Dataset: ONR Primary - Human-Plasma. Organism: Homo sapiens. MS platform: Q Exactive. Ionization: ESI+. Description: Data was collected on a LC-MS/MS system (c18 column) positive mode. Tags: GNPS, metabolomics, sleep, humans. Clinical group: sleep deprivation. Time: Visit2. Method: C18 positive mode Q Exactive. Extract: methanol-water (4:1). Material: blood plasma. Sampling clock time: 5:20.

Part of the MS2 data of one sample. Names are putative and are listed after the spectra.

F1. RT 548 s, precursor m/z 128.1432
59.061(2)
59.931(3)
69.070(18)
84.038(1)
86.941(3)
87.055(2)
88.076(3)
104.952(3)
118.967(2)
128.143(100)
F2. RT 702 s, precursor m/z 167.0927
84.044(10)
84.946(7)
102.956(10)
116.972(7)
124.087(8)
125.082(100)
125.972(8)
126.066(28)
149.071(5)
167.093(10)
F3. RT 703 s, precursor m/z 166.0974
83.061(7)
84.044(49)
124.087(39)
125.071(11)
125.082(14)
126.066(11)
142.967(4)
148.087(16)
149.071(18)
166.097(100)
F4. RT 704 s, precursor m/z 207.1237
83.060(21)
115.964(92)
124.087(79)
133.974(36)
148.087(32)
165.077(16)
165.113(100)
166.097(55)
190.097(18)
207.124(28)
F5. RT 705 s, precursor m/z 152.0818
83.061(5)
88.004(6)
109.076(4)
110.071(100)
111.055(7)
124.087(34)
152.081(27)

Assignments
F1 (128.1432): Ion formula C8H18N+; adduct and structure open. Confidence 0.98.
Annotated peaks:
128.143 C8H18N+ (precursor)
69.070 C5H9+ loss of C3H9N
F2 (167.0927): Likely formula C7H10N4O ([M+H]+, ion C7H11N4O+). Confidence 0.95.
Annotated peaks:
167.093 C7H11N4O+ (precursor)
126.066 C5H8N3O+ loss of C2H3N
125.082 C5H9N4+ loss of C2H2O
124.087 C6H10N3+ loss of HNCO
84.044 C4H6NO+ loss of C3H5N3
Chance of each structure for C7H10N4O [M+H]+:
N-(2-amino-6-methylpyrimidin-4-yl)acetamide, CC(=O)Nc1cc(C)nc(N)n1: 0.20
CC(=O)Nc1nc(N)ncc1C (in silico): 0.03
CC(=O)Nc1nnc(C)c(C)n1 (in silico): 0.03
something else: 0.74
F3 (166.0974): Ion formula C8H12N3O+; adduct and structure open.
Annotated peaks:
166.097 C8H12N3O+ (precursor)
149.071 C8H9N2O+ loss of NH3
148.087 C8H10N3+ loss of H2O
126.066 C5H8N3O+ loss of C3H4
125.071 C6H9N2O+ loss of C2H3N
124.087 C6H10N3+ loss of C2H2O
84.044 C4H6NO+ loss of C4H6N2
83.061 C4H7N2+ loss of C4H5NO
F4 (207.1237): Ion formula C10H15N4O+; adduct and structure open. Confidence 0.95.
Annotated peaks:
207.124 C10H15N4O+ (precursor)
190.097 C10H12N3O+ loss of NH3
166.097 C8H12N3O+ loss of C2H3N
165.113 C8H13N4+ loss of C2H2O
165.077 C7H9N4O+ loss of C3H6
148.087 C8H10N3+ loss of C2H5NO
124.087 C6H10N3+ loss of C4H5NO
83.060 C4H7N2+
F5 (152.0818): Ion formula C7H10N3O+; adduct and structure open. Confidence 1.00.
Annotated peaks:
152.081 C7H10N3O+ (precursor)
124.087 C6H10N3+ loss of CO
111.055 C5H7N2O+ loss of C2H3N
110.071 C5H8N3+ loss of C2H2O
109.076 C6H9N2+ loss of HNCO
83.061 C4H7N2+ loss of C3H3NO
